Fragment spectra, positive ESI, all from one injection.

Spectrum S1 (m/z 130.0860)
130.0860 100 precursor
85.0283 97 C4H5O2+ (loss of C2H7N)
84.0443 32 C4H6NO+ (loss of C2H6O)
87.0039 23
84.0807 22 C5H10N+ (loss of CH2O2)
113.9634 10
112.0755 10 C6H10NO+ (loss of H2O)
96.0091 2
Best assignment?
The ion is C6H12NO2+. Elutes at 3.4 min.

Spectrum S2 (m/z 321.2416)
95.0854 100 C7H11+
107.0853 87 C8H11+
119.0853 82 C9H11+
81.0699 79 C6H9+
93.0697 77 C7H9+
121.1009 73 C9H13+
109.1010 68 C8H13+
133.1009 64 C10H13+
105.0697 57 C8H9+
147.1165 53 C11H15+
135.1165 42 C10H15+
161.1322 42 C12H17+
123.1166 39 C9H15+
159.1166 38 C12H15+
145.1008 38 C11H13+
189.1634 31 C14H21+
85.0647 30 C5H9O+
97.0646 28 C6H9O+
321.2414 27 precursor
303.2307 26 C20H31O2+ (loss of H2O)
151.1116 24 C10H15O+
157.1010 24 C12H13+
131.0852 23 C10H11+
161.0958 23 C11H13O+
173.1323 22 C13H17+
123.0803 21 C8H11O+
109.0646 21 C7H9O+
99.0439 21 C5H7O2+
Best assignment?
The ion is C20H33O3+. Elutes at 3.4 min.

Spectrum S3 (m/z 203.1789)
203.1791 100 precursor
147.1165 55 C11H15+ (loss of C4H8)
133.1009 46 C10H13+ (loss of C5H10)
119.0853 41 C9H11+ (loss of C6H12)
109.1010 30 C8H13+ (loss of C7H10)
95.0853 30 C7H11+
161.1322 29 C12H17+ (loss of C3H6)
105.0697 28 C8H9+ (loss of C7H14)
81.0699 18 C6H9+
107.0853 16 C8H11+ (loss of C7H12)
121.1009 15 C9H13+ (loss of C6H10)
93.0697 10 C7H9+
175.1478 9 C13H19+ (loss of C2H4)
123.1165 8 C9H15+ (loss of C6H8)
91.0540 5 C7H7+
145.1009 5 C11H13+ (loss of C4H10)
83.0854 4 C6H11+
135.1164 3 C10H15+ (loss of C5H8)
160.1242 3
159.1167 3 C12H15+ (loss of C3H8)
79.0542 3 C6H7+
185.1351 3
131.0851 2
97.1010 1
188.1559 1
What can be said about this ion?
The ion is C15H23+. Elutes at 3.4 min.

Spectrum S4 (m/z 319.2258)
109.1009 100 C8H13+
133.1008 95 C10H13+
147.1165 92 C11H15+
145.1008 79 C11H13+
119.0853 78 C9H11+
105.0696 67 C8H9+
159.1165 63 C12H15+
107.0853 62 C8H11+
121.1009 57 C9H13+
99.0438 57 C5H7O2+
301.2148 54 C20H29O2+ (loss of H2O)
175.1114 53 C12H15O+
261.1841 52 C17H25O2+ (loss of C3H6O)
157.1009 50 C12H13+
81.0698 48 C6H9+
95.0853 46 C7H11+
161.1321 44 C12H17+
93.0697 44 C7H9+
187.1476 40 C14H19+
173.1321 36 C13H17+
171.1164 35 C13H15+
319.2265 34 precursor
193.1219 32 C12H17O2+
199.1476 32 C15H19+
135.1164 32 C10H15+
185.1320 28 C14H17+
131.0852 26 C10H11+
283.2044 25 C20H27O+ (loss of 2 H2O)
Identity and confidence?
The ion is C20H31O3+. Elutes at 3.4 min.

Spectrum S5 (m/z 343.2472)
121.1009 100 C9H13+
85.0647 85 C5H9O+
161.1322 75 C12H17+
109.1010 58 C8H13+
147.1165 53 C11H15+
119.0853 52 C9H11+
145.1009 50 C11H13+
107.0853 46 C8H11+
177.1634 43 C13H21+
187.1477 40 C14H19+
163.1115 38 C11H15O+
81.0699 38 C6H9+
135.1165 36 C10H15+
289.2153 35 C19H29O2+ (loss of 3 H2O)
95.0854 33 C7H11+
133.1009 32 C10H13+
93.0697 31 C7H9+
105.0697 29 C8H9+
165.1272 28 C11H17O+
205.1583 27
223.1689 24 C14H23O2+
271.2049 23 C19H27O+ (loss of H8O4)
159.1165 21 C12H15+
175.1478 20 C13H19+
97.0646 20 C6H9O+
137.1322 19 C10H17+
163.1478 18 C12H19+
127.1114 18 C8H15O+
What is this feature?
Best ion formula, uncertain: C19H35O5+. Elutes at 3.4 min.

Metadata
Mass spectrometer: Q Exactive
Preparation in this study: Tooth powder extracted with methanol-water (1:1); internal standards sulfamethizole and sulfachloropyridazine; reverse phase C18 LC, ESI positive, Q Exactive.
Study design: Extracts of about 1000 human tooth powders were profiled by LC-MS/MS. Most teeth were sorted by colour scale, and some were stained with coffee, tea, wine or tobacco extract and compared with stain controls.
Extract: methanol-water (1:1)
Material: tobacco stain extract
Run type: standard
Method: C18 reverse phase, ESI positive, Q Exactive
Project: phase2 1000 teeth
Accession: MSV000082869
